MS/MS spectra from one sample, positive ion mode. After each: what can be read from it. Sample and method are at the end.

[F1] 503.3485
503.3488 100 C29H47N2O5+ precursor
485.3391 3 C29H45N2O4+ (loss of H2O)
336.2535 77 C20H34NO3+
318.2428 13 C20H32NO2+
300.2317 8 C20H30NO+
196.1333 4 C11H18NO2+
178.1232 7 C11H16NO+
173.1329 2
168.1382 5 C10H18NO+
168.1023 16 C9H14NO2+
150.0915 12 C9H12NO+
142.0948 3
141.0914 5 C8H13O2+
133.1013 3 C10H13+
133.0862 5
133.0651 4 C9H9O+
122.0964 6 C8H12N+
121.1014 3
119.0859 3
114.0915 6 C6H12NO+
107.0856 3
105.0700 7 C8H9+
95.0856 3 C7H11+
94.0651 4 C6H8N+
93.0701 3
89.0599 10
87.0442 3
79.0545 4 C6H7+
Annotation: The ion is C29H47N2O5+. (p = 0.97). RT = 5.4 min

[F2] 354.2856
337.1660 6
336.1464 3
319.1539 7
318.1743 3
309.2266 60 C15H33O6+ (loss of C2H7N)
304.1203 3
292.9006 3
291.1214 3
281.1362 7
277.1439 10
251.1857 3
233.1758 4
193.1444 9 C9H21O4+
175.1333 41 C9H19O3+
151.0764 3
150.0917 8 C9H12NO+
149.0962 3
135.0803 3
123.0809 2
121.1012 2
119.0853 3
117.0912 100 C6H13O2+
117.0548 17 C5H9O3+
115.0757 3
99.0806 3
93.0700 4
89.0598 17 C4H9O2+
81.0702 3
Annotation: Likely formula C17H36O6 ([M+NH4]+, ion C17H40NO6+). Class: Organooxygen compounds. (p = 0.93). RT = 5.5 min.
Candidates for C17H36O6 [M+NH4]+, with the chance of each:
  0.43 CCOCC(C)OCC(C)OCC(C)OCC(C)OCC(C)O
  0.11 CCOC(C)COC(C)COC(C)COC(C)COC(C)CO
  0.03 CCOCCCOCCCOCCCOCCCOCCCO (in silico)
  0.43 something else

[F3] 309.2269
309.2280 5 C15H33O6+ precursor
291.1594 4
291.1231 4
277.1425 4
263.1280 2
249.1111 5
245.1538 2
245.1177 3
233.1754 2
231.1387 2
231.1022 2
217.1227 2
207.1386 2
193.1429 3
189.1273 2
175.1333 18 C9H19O3+
175.1117 2
161.0966 2
151.0754 3
147.0809 2
135.0807 3
133.1014 2
117.0912 100 C6H13O2+
115.0756 4 C6H11O2+
109.1015 2
109.0650 3
99.0806 6 C6H11O+
97.0649 3
Annotation: Likely formula C15H32O6 ([M+H]+, ion C15H33O6+). Class: Organooxygen compounds. (p = 0.95). RT = 5.5 min.
Candidates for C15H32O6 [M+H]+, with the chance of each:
  0.19 PPG (5), CC(O)COC(C)COC(C)COC(C)COC(C)CO
  0.10 OCCCOCCCOCCCOCCCOCCCO
  0.08 CC(O)COCC(C)OC(C)COCC(C)OC(C)CO
  0.05 CC(O)COC(C)COCC(C)OCC(C)OCC(C)O
  0.03 CC(O)COCC(C)OCC(C)OCC(C)OCC(C)O (in silico)
  0.55 something else

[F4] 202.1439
202.1435 1 C10H20NO3+ precursor
188.1282 2
171.1019 4 C9H15O3+ (loss of CH5N)
170.1178 100 C9H16NO2+ (loss of CH4O)
161.0964 4
157.1227 2
153.0913 19 C9H13O2+ (loss of CH7NO)
152.1072 7 C9H14NO+ (loss of CH6O2)
152.0795 2
142.1229 15 C8H16NO+ (loss of C2H4O2)
136.0465 3
135.0806 24 C9H11O+ (loss of CH9NO2)
134.9967 1
133.1012 2
125.0963 46 C8H13O+ (loss of C2H7NO2)
124.1123 9 C8H14N+ (loss of C2H6O3)
124.0840 1
111.0804 2
109.1015 2
107.0857 27 C8H11+ (loss of C2H9NO3)
100.1122 2
97.1013 32 C7H13+
96.0889 1
93.0700 5 C7H9+
86.0603 1
83.0858 11 C6H11+
81.0702 3
79.0544 6 C6H7+
Annotation: The ion is C10H20NO3+. Class: Fatty Acyls. (p = 1.00). RT = 5.6 min

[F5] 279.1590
279.1592 100 C16H23O4+ precursor
261.1487 37 C16H21O3+ (loss of H2O)
243.1382 14 C16H19O2+ (loss of 2 H2O)
219.1380 6 C14H19O2+ (loss of C2H4O2)
215.1435 7 C15H19O+ (loss of CH2O2 + H2O)
205.0863 17 C12H13O3+ (loss of C4H10O)
201.1276 7 C14H17O+ (loss of C2H6O3)
201.0914 6 C13H13O2+ (loss of C3H10O2)
197.1327 6 C15H17+ (loss of CH6O4)
187.0763 8
179.0705 6 C10H11O3+
177.0916 14 C11H13O2+
173.0964 6 C12H13O+
163.1121 20 C11H15O+
163.0758 10 C10H11O2+
159.1171 5 C12H15+
159.0807 10 C11H11O+
149.0966 8 C10H13O+
145.1012 7 C11H13+
135.0806 7 C9H11O+
131.0857 7 C10H11+
129.0912 8 C7H13O2+
125.0599 12 C7H9O2+
123.0442 13 C7H7O2+
121.1014 19 C9H13+
119.0857 8 C9H11+
107.0857 7 C8H11+
99.0442 12 C5H7O2+
Annotation: The ion is C16H23O4+. (p = 1.00). RT = 5.6 min

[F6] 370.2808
353.2541 42 C17H37O7+ (loss of NH3)
353.1613 5
335.1479 5
317.1397 2
310.1635 2
295.2105 5
277.1999 2
237.1704 10 C11H25O5+
219.1591 14
179.1280 6 C8H19O4+
175.1332 20 C9H19O3+
161.1176 40 C8H17O3+
135.0806 2
131.0704 2
123.0806 2
117.0912 66 C6H13O2+
117.0546 23 C5H9O3+
115.0756 13 C6H11O2+
103.0755 100 C5H11O2+
103.0393 6 C4H7O3+
101.0963 4 C6H13O+
101.0599 15 C5H9O2+
99.0807 2
97.0650 2
89.0598 4
87.0809 2
87.0443 4
85.0650 2
Annotation: Likely formula C17H36O7 ([M+NH4]+, ion C17H40NO7+). Class: Organooxygen compounds. (p = 0.96). RT = 5.6 min.
Candidates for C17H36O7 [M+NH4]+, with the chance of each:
  0.07 CC(O)COC(C)COC(C)COC(C)COC(C)COCCO (in silico)
  0.03 OCCCOCCCOCCCOCCCOCCOCCCO (in silico)
  0.90 something else

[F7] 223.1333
223.1332 100 C13H19O3+ precursor
205.1225 32 C13H17O2+ (loss of H2O)
187.1119 10 C13H15O+ (loss of 2 H2O)
181.1225 12 C11H17O2+ (loss of C2H2O)
177.1278 12 C12H17O+ (loss of CH2O2)
177.0911 8 C11H13O2+ (loss of C2H6O)
167.0706 27 C9H11O3+ (loss of C4H8)
165.0913 15 C10H13O2+ (loss of C3H6O)
163.1120 75 C11H15O+ (loss of C2H4O2)
163.0755 13 C10H11O2+ (loss of C3H8O)
159.1172 19 C12H15+ (loss of CH2O2 + H2O)
149.0963 8 C10H13O+ (loss of C3H6O2)
147.0806 9 C10H11O+ (loss of C3H8O2)
145.1015 21 C11H13+ (loss of C2H6O3)
137.0963 7 C9H13O+ (loss of C4H6O2)
137.0599 8 C8H9O2+ (loss of C5H10O)
135.1169 12 C10H15+ (loss of C3H4O3)
135.0806 9 C9H11O+ (loss of C4H8O2)
125.0600 14 C7H9O2+ (loss of C6H10O)
123.0806 8 C8H11O+
121.1013 16 C9H13+
121.0649 8 C8H9O+
119.0858 15 C9H11+
107.0856 21 C8H11+
105.0701 8 C8H9+
95.0857 12 C7H11+
95.0491 8 C6H7O+
93.0700 9 C7H9+
Annotation: The ion is C13H19O3+. (p = 1.00). RT = 5.6 min

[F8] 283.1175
283.1168 13 C14H19O6+ precursor
265.1436 3
247.1328 2
223.1328 2
221.9915 5
219.1384 4
205.1230 2
205.0863 2
179.1069 100 C11H15O2+
161.0964 24 C11H13O+
159.1171 2
151.1119 3
139.0755 2
137.0962 3
137.0599 2
135.1170 29 C10H15+
133.1013 27 C10H13+
121.0649 6 C8H9O+
119.0854 3
109.1014 2
109.0650 2
107.0857 24 C8H11+
105.0700 4
105.0184 7 C3H5O4+
95.0492 3
93.0700 10 C7H9+
91.0542 2
87.0079 5 C3H3O3+
Annotation: Likely formula C14H18O6 ([M+H]+, ion C14H19O6+). (p = 0.84). RT = 5.6 min

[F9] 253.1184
253.1184 100 C12H17N2O4+ precursor
221.0925 19 C11H13N2O3+ (loss of CH4O)
194.1051 9 C10H14N2O2+•
193.0974 11 C10H13N2O2+ (loss of C2H4O2)
189.0660 6 C10H9N2O2+ (loss of C2H8O2)
162.0790 1
161.0712 35 C9H9N2O+ (loss of C3H8O3)
147.0555 3 C8H7N2O+
145.0761 1
134.0839 2
133.0761 3 C8H9N2+
121.0760 1
Annotation: Likely formula C12H16N2O4 ([M+H]+, ion C12H17N2O4+). (p = 0.99). RT = 5.6 min.
Candidates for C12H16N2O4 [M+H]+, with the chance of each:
  0.11 methyl 3-[5-(3-methoxy-3-oxopropyl)pyrazin-2-yl]propanoate, COC(=O)CCc1cnc(CCC(=O)OC)cn1
  0.89 something else

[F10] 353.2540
335.1479 11
321.1701 9
321.1315 6
317.1388 10
293.1381 7
275.1277 6
249.1100 33
219.1593 6 C11H23O4+
207.1383 21
189.1275 9 C13H17O+
179.1066 8 C11H15O2+
175.1331 9 C9H19O3+
164.0715 8
161.1175 18 C8H17O3+
161.0965 6 C11H13O+
151.0757 20 C9H11O2+
133.1013 6 C10H13+
125.0598 7 C7H9O2+
123.0806 13 C8H11O+
117.0912 38 C6H13O2+
115.0755 7 C6H11O2+
111.0444 6 C6H7O2+
109.1014 6 C8H13+
109.0647 9 C7H9O+
107.0859 7 C8H11+
103.0755 100 C5H11O2+
101.0597 13 C5H9O2+
97.0650 6 C6H9O+
Annotation: Likely formula C17H36O7 ([M+H]+, ion C17H37O7+). (p = 0.92). RT = 5.7 min

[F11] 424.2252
424.2277 18 C23H35ClNO4+ precursor
406.2152 100 C23H33ClNO3+ (loss of H2O)
388.2059 8
376.2068 2
264.1955 3
234.1491 14 C14H20NO2+
232.1340 2
216.1391 3
188.1435 3
171.1173 2
166.0865 3
152.0708 17 C8H10NO2+
150.0551 2
140.0707 2
133.1014 2
131.0858 2
127.0312 3
126.0550 7 C6H8NO2+
125.0600 3
119.0857 2
107.0857 2
105.0702 2
95.0856 2
95.0494 2
93.0701 3
91.0543 6 C7H7+
81.0701 2
79.0546 3
Annotation: Likely formula C23H34ClNO4 ([M+H]+, ion C23H35ClNO4+). (p = 0.90). RT = 5.7 min

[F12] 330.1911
253.1436 16 C14H21O4+ (loss of C2H7NO2)
235.1333 6 C14H19O3+ (loss of C2H9NO3)
193.1226 14 C12H17O2+
179.1069 100 C11H15O2+
179.0731 5
177.0910 5 C11H13O2+
175.1121 15 C12H15O+
151.1119 7 C10H15O+
151.0757 32 C9H11O2+
149.0964 9 C10H13O+
147.1171 8 C11H15+
137.0963 5 C9H13O+
137.0598 13 C8H9O2+
135.0805 5 C9H11O+
133.1014 9 C10H13+
131.0857 4
123.1169 17 C9H15+
123.0805 5 C8H11O+
121.1013 4 C9H13+
119.0858 5 C9H11+
113.0235 7 C5H5O3+
111.0807 4 C7H11O+
109.1013 8 C8H13+
109.0649 27 C7H9O+
107.0856 13 C8H11+
105.0700 5 C8H9+
93.0700 5 C7H9+
81.0701 7 C6H9+
Annotation: The ion is C16H28NO6+. (p = 0.99). RT = 5.7 min

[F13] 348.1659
253.1071 100 C13H17O5+ (loss of C2H9NO3)
225.1125 21 C12H17O4+
211.0967 66 C11H15O4+
195.0654 17
193.0862 72
183.1018 11 C10H15O3+
169.0861 28 C9H13O3+
167.0705 34 C9H11O3+
165.0912 25 C10H13O2+
155.1068 16 C9H15O2+
153.0546 15 C8H9O3+
151.0756 38 C9H11O2+
143.0703 8 C7H11O3+
139.0755 73 C8H11O2+
137.0962 46 C9H13O+
127.0391 8 C6H7O3+
125.0961 12 C8H13O+
125.0597 13 C7H9O2+
123.0805 22 C8H11O+
113.0961 15 C7H13O+
111.0442 32 C6H7O2+
109.0649 16 C7H9O+
107.0856 8 C8H11+
106.0863 8
97.0649 83 C6H9O+
95.0856 18 C7H11+
83.0857 8 C6H11+
83.0493 11 C5H7O+
Annotation: Likely formula C15H22O8 ([M+NH4]+, ion C15H26NO8+). (p = 0.98). RT = 5.7 min

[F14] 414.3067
397.2801 23 C19H41O8+ (loss of NH3)
382.1891 4
339.2391 5 C16H35O7+ (loss of C3H9NO)
321.1097 4
281.1951 4
273.1698 9
263.1860 3
237.1695 5 C11H25O5+
223.1543 5 C10H23O5+
219.1599 11 C11H23O4+
217.1437 2
205.1436 16 C10H21O4+
175.1330 8 C9H19O3+
161.1175 35 C8H17O3+
149.0963 2
147.1017 29 C7H15O3+
131.0705 4
123.0804 2
121.1012 3
117.0911 31 C6H13O2+
117.0547 5 C5H9O3+
115.0756 8 C6H11O2+
103.0754 100 C5H11O2+
101.0961 3
101.0598 17 C5H9O2+
93.0701 2
89.0598 43 C4H9O2+
87.0442 3
Annotation: Likely formula C19H40O8 ([M+NH4]+, ion C19H44NO8+). Class: Organooxygen compounds. (p = 0.92). RT = 5.7 min

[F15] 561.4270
561.4266 100 C33H57N2O5+ precursor
543.4151 24 C33H55N2O4+ (loss of H2O)
526.3900 4 C33H52NO4+ (loss of H2O + NH3)
525.4053 5 C33H53N2O3+ (loss of 2 H2O)
508.3806 1 C33H50NO3+ (loss of 2 H2O + NH3)
321.2519 1
286.0540 1
264.2318 17 C17H30NO+
246.2219 5 C17H28N+
189.9775 1
163.1130 1
133.0860 1
131.0853 1 C10H11+
127.0754 1 C7H11O2+
119.0852 1
117.0545 3 C5H9O3+
107.0854 1 C8H11+
105.0699 1
102.0668 1
96.0806 2 C6H10N+
93.0697 1 C7H9+
89.0597 5
83.0379 1
82.0650 1
79.0546 1
Annotation: The ion is C33H57N2O5+. (p = 1.00). RT = 5.8 min

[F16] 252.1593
252.1597 64 C14H22NO3+ precursor
246.2212 7
243.1914 4
240.1597 2
235.1564 3
234.1487 10 C14H20NO2+ (loss of H2O)
222.1488 2
202.1230 5 C13H16NO+ (loss of CH6O2)
196.0968 7 C10H14NO3+ (loss of C4H8)
178.1222 6 C11H16NO+ (loss of C3H6O2)
164.0706 3
160.1123 100 C11H14N+ (loss of C3H8O3)
160.0758 2
151.0753 3
150.0919 3
145.0887 34 C10H11N+•
123.0803 3
119.0857 3
112.0758 2
109.0648 2
107.0856 5 C8H11+
105.0699 2
95.0855 3
94.0652 7 C6H8N+
93.0700 3
91.0543 4 C7H7+
81.0700 4
79.0545 3
Annotation: Likely formula C14H21NO3 ([M+H]+, ion C14H22NO3+). (p = 0.91). RT = 5.8 min

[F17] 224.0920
224.0924 3 C11H14NO4+ precursor
206.1238 1
200.9725 3
192.1025 1
192.0656 41 C10H10NO3+ (loss of CH4O)
177.9568 2
168.1018 4
166.0866 2
164.1154 2
164.0708 74 C9H10NO2+ (loss of C2H4O2)
155.9750 3
150.0551 100 C8H8NO2+ (loss of C3H6O2)
136.0758 13 C8H10NO+ (loss of C3H4O3)
122.0601 15 C7H8NO+
113.9637 2
94.0652 34 C6H8N+
Annotation: The ion is C11H14NO4+. (p = 0.99). RT = 5.8 min

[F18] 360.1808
360.1813 65 C20H26NO5+ precursor
342.2074 3
319.1520 1
300.1591 100 C18H22NO3+ (loss of C2H4O2)
298.2356 3
258.1480 3
240.1384 2
166.0502 10 C8H8NO3+
161.0963 32 C11H13O+
152.0701 2
143.0851 1
140.0710 6 C7H10NO2+
133.1013 13 C10H13+
123.0798 2
107.0854 1
105.0701 2
95.0851 2
85.0644 2
83.0493 1
81.0695 2
Annotation: The ion is C20H26NO5+. (p = 0.98). RT = 5.8 min

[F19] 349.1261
349.1261 100 C16H22NaO7+ precursor
331.2677 1
331.1538 1
321.1306 16 C15H22NaO6+ (loss of CO)
313.2573 1
307.1148 7 C14H20NaO6+ (loss of C2H2O)
289.1043 52 C14H18NaO5+ (loss of C2H4O2)
261.1095 14 C13H18NaO4+ (loss of C3H4O3)
247.0941 12 C12H16NaO4+
233.1153 4 C12H18NaO3+
225.1119 4 C12H17O4+
207.1016 6 C12H15O3+
189.0913 2
179.1062 1
165.0912 3 C10H13O2+
149.0943 1
147.0794 1
137.0962 1
135.0055 2
129.0184 2
125.0962 1
123.0807 1
107.0845 1
106.0863 3
97.0649 1
95.0856 1
88.0758 1
83.0857 1
Annotation: Likely formula C16H22O7 ([M+Na]+, ion C16H22NaO7+). (p = 0.98). RT = 5.9 min

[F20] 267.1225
267.1210 12 C14H19O5+ precursor
249.1485 37
249.1120 15 C14H17O4+ (loss of H2O)
231.1019 16 C14H15O3+ (loss of 2 H2O)
225.1124 67 C12H17O4+ (loss of C2H2O)
221.1539 19
207.1361 13
207.1018 100 C12H15O3+ (loss of C2H4O2)
203.1433 18
189.1274 57 C13H17O+ (loss of CH2O4)
189.0912 28 C12H13O2+ (loss of C2H6O3)
185.1327 7
179.1064 10 C11H15O2+ (loss of C3H4O3)
165.0912 52 C10H13O2+
163.1118 45 C11H15O+
161.0963 10 C11H13O+
147.0804 13 C10H11O+
145.1013 76 C11H13+
137.0962 9 C9H13O+
129.0183 33 C5H5O4+
125.0961 28 C8H13O+
123.0805 25 C8H11O+
121.1012 7 C9H13+
119.0857 7 C9H11+
113.0234 8 C5H5O3+
107.0855 22 C8H11+
97.1012 11 C7H13+
95.0856 14 C7H11+
Annotation: The ion is C14H19O5+. (p = 1.00). RT = 5.9 min

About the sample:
Organism or sample type: Pseudo-nitzschia hasleana
Acquired on: Q-Exactive
Extract: unfiltered
Material: culture dissolved organic matter
Title: Pseudonitzschia Metabolomes
Keywords: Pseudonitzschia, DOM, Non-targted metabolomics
